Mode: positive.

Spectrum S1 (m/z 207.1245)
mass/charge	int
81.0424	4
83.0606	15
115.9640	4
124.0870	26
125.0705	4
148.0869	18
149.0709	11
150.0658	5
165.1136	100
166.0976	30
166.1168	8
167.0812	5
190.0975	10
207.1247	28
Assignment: Ion C10H15N4O+, likely [M+H]+ of C10H14N4O; structure open. Eluted at 7.0 min.
Peak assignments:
  207.1247 = C10H15N4O+ precursor
  190.0975 = C10H12N3O+ loss of NH3
  166.0976 = C8H12N3O+ loss of C2H3N
  165.1136 = C8H13N4+ loss of C2H2O
  150.0658 = C7H8N3O+ loss of C3H7N
  149.0709 = C8H9N2O+ loss of C2H6N2
  148.0869 = C8H10N3+ loss of C2H5NO
  124.0870 = C6H10N3+ loss of C4H5NO
  83.0606 = C4H7N2+

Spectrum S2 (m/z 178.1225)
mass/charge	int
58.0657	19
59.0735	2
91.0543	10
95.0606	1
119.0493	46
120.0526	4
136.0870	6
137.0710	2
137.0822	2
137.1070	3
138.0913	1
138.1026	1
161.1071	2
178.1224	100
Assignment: The ion is C11H16NO+. Eluted at 7.0 min.
Peak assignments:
  178.1224 = C11H16NO+ precursor
  119.0493 = C8H7O+ loss of C3H9N
  91.0543 = C7H7+ loss of C4H9NO
  58.0657 = C3H8N+
Possible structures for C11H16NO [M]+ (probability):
  (2-formylphenyl)methyl-trimethylazanium, C[N+](C)(C)Cc1ccccc1C=O (0.08)
  (3-formylphenyl)methyl-trimethylazanium, C[N+](C)(C)Cc1cccc(C=O)c1 (0.05)
  something else (0.87)

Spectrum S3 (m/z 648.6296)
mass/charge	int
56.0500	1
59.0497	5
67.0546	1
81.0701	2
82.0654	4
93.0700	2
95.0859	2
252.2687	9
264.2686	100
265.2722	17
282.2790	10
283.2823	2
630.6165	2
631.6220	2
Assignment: ceramide; Cer 18:1;O2/24:1; C42H81NO3; [M+H]+. Eluted at 7.0 min.
Peak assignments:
  282.2790 = C18H36NO+
  264.2686 = C18H34N+
  252.2687 = C17H34N+
  59.0497 = C3H7O+

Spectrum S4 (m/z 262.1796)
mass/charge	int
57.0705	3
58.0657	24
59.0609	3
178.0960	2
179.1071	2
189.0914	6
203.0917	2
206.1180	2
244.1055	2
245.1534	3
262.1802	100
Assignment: The ion is C16H24NO2+. Eluted at 7.1 min.
Peak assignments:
  262.1802 = C16H24NO2+ precursor
  245.1534 = C16H21O2+ loss of NH3
  206.1180 = C12H16NO2+ loss of C4H8
  189.0914 = C12H13O2+ loss of C4H11N
  179.1071 = C11H15O2+ loss of C5H9N
  58.0657 = C3H8N+
  57.0705 = C4H9+

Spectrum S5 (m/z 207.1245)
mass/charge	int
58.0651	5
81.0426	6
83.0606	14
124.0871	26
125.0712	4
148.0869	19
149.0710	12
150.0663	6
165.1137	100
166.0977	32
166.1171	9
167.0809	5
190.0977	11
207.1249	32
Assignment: The ion is C10H15N4O+. Eluted at 7.1 min.
Peak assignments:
  207.1249 = C10H15N4O+ precursor
  190.0977 = C10H12N3O+ loss of NH3
  166.0977 = C8H12N3O+ loss of C2H3N
  165.1137 = C8H13N4+ loss of C2H2O
  150.0663 = C7H8N3O+ loss of C3H7N
  149.0710 = C8H9N2O+ loss of C2H6N2
  148.0869 = C8H10N3+ loss of C2H5NO
  125.0712 = C6H9N2O+ loss of C4H6N2
  124.0871 = C6H10N3+ loss of C4H5NO
  83.0606 = C4H7N2+
  58.0651 = C3H8N+

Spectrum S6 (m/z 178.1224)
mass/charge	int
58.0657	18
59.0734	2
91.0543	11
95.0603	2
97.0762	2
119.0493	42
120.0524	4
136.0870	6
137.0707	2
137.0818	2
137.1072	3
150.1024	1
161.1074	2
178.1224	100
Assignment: The ion is C11H16NO+. Eluted at 7.2 min.
Peak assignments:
  178.1224 = C11H16NO+ precursor
  119.0493 = C8H7O+ loss of C3H9N
  91.0543 = C7H7+ loss of C4H9NO
  58.0657 = C3H8N+
Possible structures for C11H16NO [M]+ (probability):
  (2-formylphenyl)methyl-trimethylazanium, C[N+](C)(C)Cc1ccccc1C=O (0.08)
  (3-formylphenyl)methyl-trimethylazanium, C[N+](C)(C)Cc1cccc(C=O)c1 (0.05)
  something else (0.87)

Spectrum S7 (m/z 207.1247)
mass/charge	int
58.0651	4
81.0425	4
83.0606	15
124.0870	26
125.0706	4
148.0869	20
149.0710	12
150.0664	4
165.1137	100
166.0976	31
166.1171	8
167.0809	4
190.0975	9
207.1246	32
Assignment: Tentative composition C10H15N4O+. Eluted at 7.3 min.
Peak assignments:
  207.1246 = C10H15N4O+ precursor
  190.0975 = C10H12N3O+ loss of NH3
  166.0976 = C8H12N3O+ loss of C2H3N
  165.1137 = C8H13N4+ loss of C2H2O
  149.0710 = C8H9N2O+ loss of C2H6N2
  148.0869 = C8H10N3+ loss of C2H5NO
  125.0706 = C6H9N2O+ loss of C4H6N2
  124.0870 = C6H10N3+ loss of C4H5NO
  83.0606 = C4H7N2+

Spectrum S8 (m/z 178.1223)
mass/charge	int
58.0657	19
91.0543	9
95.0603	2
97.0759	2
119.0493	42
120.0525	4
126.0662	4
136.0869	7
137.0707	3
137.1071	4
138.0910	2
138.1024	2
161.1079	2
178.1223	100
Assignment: The ion is C11H16NO+. Eluted at 7.3 min.
Peak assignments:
  178.1223 = C11H16NO+ precursor
  138.0910 = C8H12NO+ loss of C3H4
  119.0493 = C8H7O+ loss of C3H9N
  91.0543 = C7H7+ loss of C4H9NO
  58.0657 = C3H8N+
Possible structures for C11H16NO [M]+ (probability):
  (2-formylphenyl)methyl-trimethylazanium, C[N+](C)(C)Cc1ccccc1C=O (0.08)
  (3-formylphenyl)methyl-trimethylazanium, C[N+](C)(C)Cc1cccc(C=O)c1 (0.05)
  something else (0.87)

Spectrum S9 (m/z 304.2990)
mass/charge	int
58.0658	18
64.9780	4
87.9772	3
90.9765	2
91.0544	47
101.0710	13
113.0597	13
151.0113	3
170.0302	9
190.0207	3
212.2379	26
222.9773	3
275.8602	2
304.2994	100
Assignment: [M]+ of C21H38N: Benzododecinium, CCCCCCCCCCCC[N+](C)(C)Cc1ccccc1, or an isomer much like it. Eluted at 7.4 min.
Peak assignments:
  304.2994 = C21H38N+ precursor
  212.2379 = C14H30N+ loss of C7H8
  91.0544 = C7H7+
  58.0658 = C3H8N+
Possible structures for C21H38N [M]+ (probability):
  Benzododecinium, CCCCCCCCCCCC[N+](C)(C)Cc1ccccc1 (0.95)
  something else (0.05)

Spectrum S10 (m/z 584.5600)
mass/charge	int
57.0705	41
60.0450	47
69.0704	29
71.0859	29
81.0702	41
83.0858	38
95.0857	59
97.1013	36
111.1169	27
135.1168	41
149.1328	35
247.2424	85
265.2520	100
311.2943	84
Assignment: The ion is C36H74NO4+. Likely class: Fatty Acyls. Eluted at 7.4 min.
Peak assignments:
  311.2943 = C20H39O2+
  265.2520 = C18H33O+
  247.2424 = C18H31+
  149.1328 = C11H17+
  135.1168 = C10H15+
  111.1169 = C8H15+
  97.1013 = C7H13+
  95.0857 = C7H11+
  83.0858 = C6H11+
  81.0702 = C6H9+
  71.0859 = C5H11+
  69.0704 = C5H9+
  57.0705 = C4H9+

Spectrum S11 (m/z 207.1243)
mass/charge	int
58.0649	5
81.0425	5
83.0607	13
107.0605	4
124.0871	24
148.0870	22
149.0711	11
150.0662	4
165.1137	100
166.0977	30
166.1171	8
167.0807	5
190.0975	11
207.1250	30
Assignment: Ion C10H15N4O+, likely [M+H]+ of C10H14N4O; structure open. Eluted at 7.5 min.
Peak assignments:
  207.1250 = C10H15N4O+ precursor
  190.0975 = C10H12N3O+ loss of NH3
  166.0977 = C8H12N3O+ loss of C2H3N
  165.1137 = C8H13N4+ loss of C2H2O
  149.0711 = C8H9N2O+ loss of C2H6N2
  148.0870 = C8H10N3+ loss of C2H5NO
  124.0871 = C6H10N3+ loss of C4H5NO
  83.0607 = C4H7N2+
  58.0649 = C3H8N+

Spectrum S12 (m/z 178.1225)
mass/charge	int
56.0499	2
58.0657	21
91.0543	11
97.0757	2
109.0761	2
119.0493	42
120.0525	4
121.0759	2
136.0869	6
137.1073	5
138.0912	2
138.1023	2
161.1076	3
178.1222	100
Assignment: The ion is C11H16NO+. Eluted at 7.5 min.
Peak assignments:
  178.1222 = C11H16NO+ precursor
  138.0912 = C8H12NO+ loss of C3H4
  119.0493 = C8H7O+ loss of C3H9N
  91.0543 = C7H7+ loss of C4H9NO
  58.0657 = C3H8N+
  56.0499 = C3H6N+
Possible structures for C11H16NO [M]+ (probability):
  (2-formylphenyl)methyl-trimethylazanium, C[N+](C)(C)Cc1ccccc1C=O (0.08)
  (3-formylphenyl)methyl-trimethylazanium, C[N+](C)(C)Cc1cccc(C=O)c1 (0.05)
  something else (0.87)

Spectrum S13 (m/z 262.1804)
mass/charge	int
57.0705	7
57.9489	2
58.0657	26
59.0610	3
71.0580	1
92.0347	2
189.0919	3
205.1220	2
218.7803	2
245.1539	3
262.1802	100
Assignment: The ion is C16H24NO2+. Eluted at 7.6 min.
Peak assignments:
  262.1802 = C16H24NO2+ precursor
  245.1539 = C16H21O2+ loss of NH3
  205.1220 = C13H17O2+ loss of C3H7N
  189.0919 = C12H13O2+ loss of C4H11N
  58.0657 = C3H8N+
  57.0705 = C4H9+

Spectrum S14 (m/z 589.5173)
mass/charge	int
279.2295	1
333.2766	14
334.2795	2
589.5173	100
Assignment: Ion C36H70NaO4+, likely [M+Na]+ of C36H70O4; structure open. Likely class: Fatty Acyls. This ion alone may not settle the call. Eluted at 7.6 min.
Peak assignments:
  589.5173 = C36H70NaO4+ precursor
  333.2766 = C20H38NaO2+
  279.2295 = C16H32NaO2+

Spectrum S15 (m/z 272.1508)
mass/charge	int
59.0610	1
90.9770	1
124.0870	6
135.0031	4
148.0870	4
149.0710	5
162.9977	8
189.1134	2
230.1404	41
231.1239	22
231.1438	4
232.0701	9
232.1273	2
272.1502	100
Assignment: The ion is C14H18N5O+. This ion alone may not settle the call. Eluted at 7.6 min.
Peak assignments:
  272.1502 = C14H18N5O+ precursor
  231.1239 = C12H15N4O+ loss of C2H3N
  230.1404 = C12H16N5+ loss of C2H2O
  149.0710 = C8H9N2O+
  148.0870 = C8H10N3+
  124.0870 = C6H10N3+

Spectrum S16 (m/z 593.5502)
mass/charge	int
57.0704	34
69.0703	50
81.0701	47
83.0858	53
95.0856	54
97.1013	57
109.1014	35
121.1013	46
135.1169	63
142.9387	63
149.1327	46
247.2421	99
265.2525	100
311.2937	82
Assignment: The ion is C38H73O4+. Likely class: Fatty Acyls. Eluted at 7.7 min.
Peak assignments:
  311.2937 = C20H39O2+
  265.2525 = C18H33O+
  247.2421 = C18H31+
  149.1327 = C11H17+
  135.1169 = C10H15+
  121.1013 = C9H13+
  109.1014 = C8H13+
  97.1013 = C7H13+
  95.0856 = C7H11+
  83.0858 = C6H11+
  81.0701 = C6H9+
  69.0703 = C5H9+
  57.0704 = C4H9+

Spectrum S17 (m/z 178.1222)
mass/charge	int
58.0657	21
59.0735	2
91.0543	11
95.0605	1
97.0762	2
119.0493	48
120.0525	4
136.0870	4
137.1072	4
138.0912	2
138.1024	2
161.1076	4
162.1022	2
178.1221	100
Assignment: The ion is C11H16NO+. Eluted at 7.7 min.
Peak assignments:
  178.1221 = C11H16NO+ precursor
  138.0912 = C8H12NO+ loss of C3H4
  119.0493 = C8H7O+ loss of C3H9N
  91.0543 = C7H7+ loss of C4H9NO
  58.0657 = C3H8N+
Possible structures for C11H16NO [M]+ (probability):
  (2-formylphenyl)methyl-trimethylazanium, C[N+](C)(C)Cc1ccccc1C=O (0.08)
  (3-formylphenyl)methyl-trimethylazanium, C[N+](C)(C)Cc1cccc(C=O)c1 (0.05)
  something else (0.87)

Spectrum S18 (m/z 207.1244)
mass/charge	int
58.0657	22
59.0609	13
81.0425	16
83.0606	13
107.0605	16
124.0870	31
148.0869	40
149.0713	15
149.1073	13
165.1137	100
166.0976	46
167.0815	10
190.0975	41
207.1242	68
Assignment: The ion is C10H15N4O+. Eluted at 7.7 min.
Peak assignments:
  207.1242 = C10H15N4O+ precursor
  190.0975 = C10H12N3O+ loss of NH3
  166.0976 = C8H12N3O+ loss of C2H3N
  165.1137 = C8H13N4+ loss of C2H2O
  149.1073 = C9H13N2+ loss of CH2N2O
  149.0713 = C8H9N2O+ loss of C2H6N2
  148.0869 = C8H10N3+ loss of C2H5NO
  124.0870 = C6H10N3+ loss of C4H5NO
  107.0605 = C6H7N2+
  83.0606 = C4H7N2+
  59.0609 = C2H7N2+
  58.0657 = C3H8N+

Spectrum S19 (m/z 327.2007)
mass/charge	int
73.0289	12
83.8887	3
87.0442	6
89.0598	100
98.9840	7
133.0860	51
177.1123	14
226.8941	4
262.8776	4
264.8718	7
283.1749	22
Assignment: [M+H]+ of C14H30O8: heptaethylene glycol, OCCOCCOCCOCCOCCOCCOCCO, or an isomer much like it. Likely class: Organooxygen compounds. Eluted at 8.2 min.
Peak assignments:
  283.1749 = C12H27O7+ loss of C2H4O
  177.1123 = C8H17O4+
  133.0860 = C6H13O3+
  89.0598 = C4H9O2+
  87.0442 = C4H7O2+
  73.0289 = C3H5O2+
Possible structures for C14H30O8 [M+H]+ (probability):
  heptaethylene glycol, OCCOCCOCCOCCOCCOCCOCCO (0.50)
  something else (0.50)

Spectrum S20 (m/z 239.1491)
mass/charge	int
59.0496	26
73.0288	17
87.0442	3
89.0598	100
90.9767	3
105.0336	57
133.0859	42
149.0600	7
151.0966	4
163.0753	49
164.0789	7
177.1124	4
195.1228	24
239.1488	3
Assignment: The ion is C10H23O6+. Likely class: Organooxygen compounds. Possibly formed in the source. Eluted at 8.2 min.
Peak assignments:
  239.1488 = C10H23O6+ precursor
  195.1228 = C8H19O5+ loss of C2H4O
  133.0859 = C6H13O3+
  105.0336 = C7H5O+
  89.0598 = C4H9O2+
  73.0288 = C3H5O2+
  59.0496 = C3H7O+

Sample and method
Source: Homo sapiens
MS platform: Q Exactive
Method: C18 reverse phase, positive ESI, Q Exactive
Material: feces
Extract: ethanol-water (9:1)
Time: day 6
Keywords: SEED, untargeted metabolomics, fecal
